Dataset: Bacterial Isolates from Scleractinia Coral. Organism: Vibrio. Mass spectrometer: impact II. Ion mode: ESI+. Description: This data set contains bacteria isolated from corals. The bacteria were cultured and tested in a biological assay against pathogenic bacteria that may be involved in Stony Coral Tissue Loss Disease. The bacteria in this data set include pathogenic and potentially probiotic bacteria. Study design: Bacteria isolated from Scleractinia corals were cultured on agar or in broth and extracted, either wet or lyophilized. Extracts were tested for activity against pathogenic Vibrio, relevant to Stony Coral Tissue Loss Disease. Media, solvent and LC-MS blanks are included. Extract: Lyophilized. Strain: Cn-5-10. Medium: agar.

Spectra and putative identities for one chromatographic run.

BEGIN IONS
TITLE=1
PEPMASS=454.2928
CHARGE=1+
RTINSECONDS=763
71.085 4
85.101 5 C6H13+
95.085 5 C7H11+
98.984 5 H4O4P+
155.010 3
216.063 5 C5H15NO6P+
282.279 16 C18H36NO+
313.274 100 C19H37O3+
314.277 19
393.239 8 C19H38O6P+ (C2H7NO lost)
436.281 18 C21H43NO6P+ (H2O lost)
454.292 35 C21H45NO7P+ (precursor)
END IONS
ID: LPE 16:0, C21H44NO7P, [M+H]+; lysophosphatidylethanolamine by its class-specific fragments.

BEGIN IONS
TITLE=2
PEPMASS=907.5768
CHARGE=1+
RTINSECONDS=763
216.063 4 C5H15NO6P+
282.279 5 C18H36NO+
313.274 72 C19H37O3+
314.277 14
393.240 5
436.282 5 C21H43NO6P+
454.292 100 C21H45NO7P+
455.296 22
907.576 12 C42H89N2O14P2+ (precursor)
END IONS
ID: The ion is C42H89N2O14P2+.

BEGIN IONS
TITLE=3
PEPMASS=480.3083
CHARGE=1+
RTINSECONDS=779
69.069 4
81.069 5 C6H9+
83.085 8 C6H11+
95.085 9 C7H11+
97.101 6 C7H13+
98.984 6 H4O4P+
109.101 5 C8H13+
121.101 3
155.010 4
216.063 5 C5H15NO6P+
308.294 18 C20H38NO+
339.289 100 C21H39O3+
340.292 20
419.254 8 C21H40O6P+ (C2H7NO lost)
462.296 23 C23H45NO6P+ (H2O lost)
480.307 58 C23H47NO7P+ (precursor)
END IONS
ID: LPE 18:1, C23H46NO7P, [M+H]+; lysophosphatidylethanolamine by its class-specific fragments.

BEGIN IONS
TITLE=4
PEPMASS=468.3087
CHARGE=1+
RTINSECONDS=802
71.085 4 C5H11+
81.070 3
85.101 6 C6H13+
95.085 6 C7H11+
98.984 6 H4O4P+
109.101 4
155.010 4
216.063 5 C5H15NO6P+
296.295 18 C19H38NO+
327.289 100 C20H39O3+
328.293 19
407.255 8 C20H40O6P+ (C2H7NO lost)
450.297 18 C22H45NO6P+ (H2O lost)
468.307 36 C22H47NO7P+ (precursor)
END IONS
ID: Fragments are those of a lysophosphatidylethanolamine. Mass fits LPE 17:0, C22H46NO7P, as [M+H]+.

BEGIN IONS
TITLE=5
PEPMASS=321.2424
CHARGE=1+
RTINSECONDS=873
81.069 10 C6H9+
93.069 8 C7H9+
95.085 9 C7H11+
105.070 7 C8H9+
109.065 74 C7H9O+
123.081 7 C8H11O+
135.080 4 C9H11O+
165.128 19 C11H17O+
321.243 100 C20H33O3+ (precursor)
END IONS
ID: The ion is C20H33O3+.

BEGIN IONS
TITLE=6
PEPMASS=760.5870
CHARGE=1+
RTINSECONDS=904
86.096 3
184.074 100 C5H15NO4P+
289.217 16 C19H29O2+
307.228 5 C19H31O3+
758.496 5
760.583 19 C42H83NO8P+ (precursor)
END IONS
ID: Level 3: PC 34:1 | C42H82NO8P | [M+H]+.

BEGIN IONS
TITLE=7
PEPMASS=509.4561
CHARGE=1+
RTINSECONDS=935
69.069 6 C5H9+
81.070 12 C6H9+
83.085 17 C6H11+
93.070 6 C7H9+
95.085 15 C7H11+
97.101 16 C7H13+
107.085 8 C8H11+
109.101 9 C8H13+
111.116 6 C8H15+
121.101 16 C9H13+
123.117 8 C9H15+
125.096 7 C8H13O+
135.117 15 C10H15+
139.112 7 C9H15O+
149.132 10 C11H17+
153.128 6 C10H17O+
163.148 6 C12H19+
219.211 28 C16H27+
237.221 100 C16H29O+
255.232 51 C16H31O2+
473.435 8 C32H57O2+ (2 H2O lost)
491.445 5 C32H59O3+ (H2O lost)
END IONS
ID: The ion is C32H61O4+.

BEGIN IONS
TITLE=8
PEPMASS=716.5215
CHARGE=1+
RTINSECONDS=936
69.070 6 C5H9+
83.085 15 C6H11+
95.085 23 C7H11+
97.101 15 C7H13+
109.101 15 C8H13+
111.117 8 C8H15+
121.101 16 C9H13+
123.117 8 C9H15+
135.117 14 C10H15+
137.133 6 C10H17+
149.133 8 C11H17+
163.148 3
219.211 4 C16H27+
237.221 10 C16H29O+
265.253 10 C18H33O+
280.264 11 C18H34NO+
311.260 5 C19H35O3+
575.503 100 C37H67O4+
716.521 45 C39H75NO8P+ (precursor)
END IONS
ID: [M+H]+ of PE 34:2, C39H74NO8P (rule-based lipid annotation).

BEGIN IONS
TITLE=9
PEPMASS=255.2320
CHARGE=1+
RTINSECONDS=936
69.069 45 C5H9+
81.069 58 C6H9+
83.085 78 C6H11+
88.075 27
93.070 56 C7H9+
95.085 62 C7H11+
97.101 56 C7H13+
102.091 20
107.085 41 C8H11+
109.101 35 C8H13+
111.080 28 C7H11O+
121.101 45 C9H13+
125.096 33 C8H13O+
135.117 53 C10H15+
139.112 35 C9H15O+
149.132 45
153.127 33 C10H17O+
163.148 35
167.143 24 C11H19O+ (C5H12O lost)
181.158 20 C12H21O+ (C4H10O lost)
219.211 100 C16H27+ (2 H2O lost)
237.221 73 C16H29O+ (H2O lost)
END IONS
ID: The ion is C16H31O2+.

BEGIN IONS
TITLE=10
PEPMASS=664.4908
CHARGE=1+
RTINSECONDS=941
81.070 9 C6H9+
95.085 23 C7H11+
97.101 7 C7H13+
109.101 15 C8H13+
111.116 4 C8H15+
123.117 8 C9H15+
137.132 4 C10H17+
211.206 4 C14H27O+
254.249 5
523.472 100 C33H63O4+
664.490 21 C35H71NO8P+ (precursor)
END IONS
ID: Level 3: PE 30:0 | C35H70NO8P | [M+H]+.

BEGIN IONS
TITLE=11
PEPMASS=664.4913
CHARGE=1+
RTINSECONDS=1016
81.070 10 C6H9+
95.085 22 C7H11+
109.101 13 C8H13+
123.117 8 C9H15+
137.133 4 C10H17+
211.207 4
254.248 8 C16H32NO+
523.471 100 C33H63O4+
664.490 25 C35H71NO8P+ (precursor)
END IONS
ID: Level 3: PE 30:0 | C35H70NO8P | [M+H]+.

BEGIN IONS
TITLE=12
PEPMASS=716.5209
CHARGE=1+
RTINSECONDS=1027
69.070 5 C5H9+
81.070 13 C6H9+
83.085 13 C6H11+
95.086 22 C7H11+
97.101 13 C7H13+
109.101 13 C8H13+
111.117 7 C8H15+
121.101 15 C9H13+
123.117 8 C9H15+
135.117 14 C10H15+
137.133 5 C10H17+
149.133 8 C11H17+
163.149 4
219.212 5
237.222 10 C16H29O+
265.253 10 C18H33O+
280.264 10 C18H34NO+
308.296 3
311.258 6 C19H35O3+
339.290 5 C21H39O3+
575.503 100 C37H67O4+
716.522 42 C39H75NO8P+ (precursor)
END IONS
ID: Lipid: PE 34:2 (C39H74NO8P, [M+H]+).

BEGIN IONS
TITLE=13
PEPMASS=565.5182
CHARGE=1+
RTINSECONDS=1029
69.070 6 C5H9+
83.085 19 C6H11+
95.085 24 C7H11+
97.101 21 C7H13+
109.101 16 C8H13+
111.116 9 C8H15+
121.101 21 C9H13+
125.096 9 C8H13O+
135.117 21 C10H15+
149.132 13 C11H17+
163.147 11 C12H19+
171.138 5 C10H19O2+
181.160 6 C12H21O+
199.170 8 C12H23O2+
247.242 22 C18H31+
265.253 100 C18H33O+
283.264 65 C18H35O2+
END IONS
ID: The ion is C36H69O4+.

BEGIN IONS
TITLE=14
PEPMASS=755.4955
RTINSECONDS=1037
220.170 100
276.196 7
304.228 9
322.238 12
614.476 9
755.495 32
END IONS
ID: No confident match or formula.

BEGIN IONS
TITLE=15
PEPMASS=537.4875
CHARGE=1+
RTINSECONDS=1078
69.069 4
83.085 11 C6H11+
95.086 8 C7H11+
97.101 14 C7H13+
109.101 9 C8H13+
121.101 14 C9H13+
135.117 16 C10H15+
139.112 5 C9H15O+
149.133 11 C11H17+
163.147 8 C12H19+
177.164 4 C13H21+
219.211 47 C16H27+
237.221 67 C16H29O+
269.247 100 C17H33O2+
END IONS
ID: The ion is C34H65O4+. Class: Fatty Acyls.

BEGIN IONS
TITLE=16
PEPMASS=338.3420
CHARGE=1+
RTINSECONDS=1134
69.070 8 C5H9+
71.085 3 C5H11+
81.070 6 C6H9+
83.085 15 C6H11+
86.060 3 C4H8NO+
93.070 5 C7H9+
95.085 8 C7H11+
97.101 12 C7H13+
100.076 7 C5H10NO+
107.086 5 C8H11+
109.101 5 C8H13+
111.081 5 C7H11O+
114.091 6 C6H12NO+
121.101 5 C9H13+
125.096 3 C8H13O+
135.117 5 C10H15+
139.112 2 C9H15O+
142.122 3 C8H16NO+
149.133 3 C11H17+
303.305 7 C22H39+ (H2O + NH3 lost)
321.315 18 C22H41O+ (NH3 lost)
338.342 100 C22H44NO+ (precursor)
END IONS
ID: [M+H]+ of C22H43NO. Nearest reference: FA 22:1 amide; the fit is partial.

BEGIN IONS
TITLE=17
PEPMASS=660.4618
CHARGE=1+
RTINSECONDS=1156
69.070 4 C5H9+
83.085 16 C6H11+
95.086 19 C7H11+
97.101 13 C7H13+
109.101 17 C8H13+
121.102 17 C9H13+
123.117 7 C9H15+
135.118 15 C10H15+
149.133 6 C11H17+
209.191 7 C14H25O+
237.222 7 C16H29O+
283.228 6
519.441 100 C33H59O4+
523.474 13 C33H63O4+
660.460 29 C35H67NO8P+ (precursor)
END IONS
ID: phosphatidylethanolamine; PE 30:2; C35H66NO8P; [M+H]+.

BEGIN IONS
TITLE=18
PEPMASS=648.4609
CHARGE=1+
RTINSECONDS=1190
71.085 5 C5H11+
83.086 16 C6H11+
85.101 9 C6H13+
95.086 28 C7H11+
97.101 14 C7H13+
109.101 18 C8H13+
111.117 7 C8H15+
121.101 13 C9H13+
123.117 11 C9H15+
135.117 9 C10H15+
137.132 5 C10H17+
149.133 4
197.191 8 C13H25O+
240.232 8 C15H30NO+
507.441 100 C32H59O4+
648.459 20 C34H67NO8P+ (precursor)
END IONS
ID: PE 29:1, C34H66NO8P, [M+H]+; phosphatidylethanolamine by its class-specific fragments. Only the total of carbons and double bonds is known.

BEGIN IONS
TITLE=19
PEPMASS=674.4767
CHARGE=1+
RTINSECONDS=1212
69.070 7 C5H9+
83.085 23 C6H11+
95.086 22 C7H11+
97.102 13 C7H13+
109.102 17 C8H13+
111.117 7 C8H15+
121.101 25 C9H13+
123.117 12 C9H15+
125.097 5 C8H13O+
135.117 24 C10H15+
149.133 9 C11H17+
205.196 8 C15H25+
237.222 9 C16H29O+
280.264 9 C18H34NO+
297.243 5 C18H33O3+
311.258 5 C19H35O3+
533.456 100 C34H61O4+
674.476 32 C36H69NO8P+ (precursor)
END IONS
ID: Fragments are those of a phosphatidylethanolamine. Mass fits PE 31:2, C36H68NO8P, as [M+H]+.

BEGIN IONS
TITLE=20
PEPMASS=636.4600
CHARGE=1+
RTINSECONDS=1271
71.085 9 C5H11+
95.086 21 C7H11+
97.102 7 C7H13+
109.101 14 C8H13+
123.117 7 C9H15+
211.206 7 C14H27O+
254.249 6 C16H32NO+
285.242 4
495.441 100 C31H59O4+
636.460 15 C33H67NO8P+ (precursor)
END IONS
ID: [M+H]+ of PE 28:0, C33H66NO8P (rule-based lipid annotation).

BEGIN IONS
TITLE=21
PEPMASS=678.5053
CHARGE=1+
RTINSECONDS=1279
81.070 12 C6H9+
95.085 27 C7H11+
109.101 16 C8H13+
123.117 11 C9H15+
268.265 9
313.273 4 C19H37O3+
537.487 100 C34H65O4+
678.505 28 C36H73NO8P+ (precursor)
END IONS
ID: [M+H]+ of PE 31:0, C36H72NO8P (rule-based lipid annotation).

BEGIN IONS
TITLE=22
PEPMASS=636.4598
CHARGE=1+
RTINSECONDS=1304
69.070 11 C5H9+
71.085 43 C5H11+
81.070 44 C6H9+
83.086 24 C6H11+
85.101 67 C6H13+
95.086 100 C7H11+
97.101 24 C7H13+
109.101 61 C8H13+
111.117 12 C8H15+
115.087 7
123.117 29 C9H15+
125.132 4
137.133 12 C10H17+
183.174 5 C12H23O+
211.206 26 C14H27O+
225.222 10 C15H29O+
240.233 20 C15H30NO+
254.249 30 C16H32NO+
285.244 16 C17H33O3+
495.441 91 C31H59O4+
636.460 11 C33H67NO8P+ (precursor)
END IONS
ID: PE 28:0, C33H66NO8P, [M+H]+; phosphatidylethanolamine by its class-specific fragments.

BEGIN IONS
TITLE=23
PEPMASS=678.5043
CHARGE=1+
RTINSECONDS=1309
95.086 27 C7H11+
97.102 8 C7H13+
109.101 19 C8H13+
111.117 9 C8H15+
115.087 7
123.117 10 C9H15+
137.132 6 C10H17+
268.264 8 C17H34NO+
537.487 100 C34H65O4+
678.506 27 C36H73NO8P+ (precursor)
END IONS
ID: PE 31:0, C36H72NO8P, [M+H]+; phosphatidylethanolamine by its class-specific fragments.

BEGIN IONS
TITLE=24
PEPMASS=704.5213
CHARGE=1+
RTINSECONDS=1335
71.085 7 C5H11+
81.070 23 C6H9+
85.101 10 C6H13+
95.086 36 C7H11+
97.101 21 C7H13+
109.101 24 C8H13+
111.117 10 C8H15+
121.101 11 C9H13+
123.117 15 C9H15+
135.117 12 C10H15+
137.133 10 C10H17+
219.210 5 C16H27+
237.223 11
265.253 3
280.264 9 C18H34NO+
311.259 5 C19H35O3+
563.503 100 C36H67O4+
704.522 39 C38H75NO8P+ (precursor)
END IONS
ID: phosphatidylethanolamine; PE 33:1; C38H74NO8P; [M+H]+.

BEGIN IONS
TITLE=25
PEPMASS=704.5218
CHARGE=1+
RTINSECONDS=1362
71.085 7 C5H11+
81.070 21 C6H9+
83.085 18 C6H11+
85.101 9 C6H13+
95.085 33 C7H11+
97.101 21 C7H13+
109.101 19 C8H13+
111.117 10 C8H15+
121.102 12 C9H13+
123.117 13 C9H15+
135.117 10 C10H15+
137.133 9 C10H17+
219.212 4 C16H27+
237.222 10 C16H29O+
280.264 11 C18H34NO+
311.259 5 C19H35O3+
563.503 100 C36H67O4+
704.522 38 C38H75NO8P+ (precursor)
END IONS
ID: Fragments are those of a phosphatidylethanolamine. Mass fits PE 33:1, C38H74NO8P, as [M+H]+.
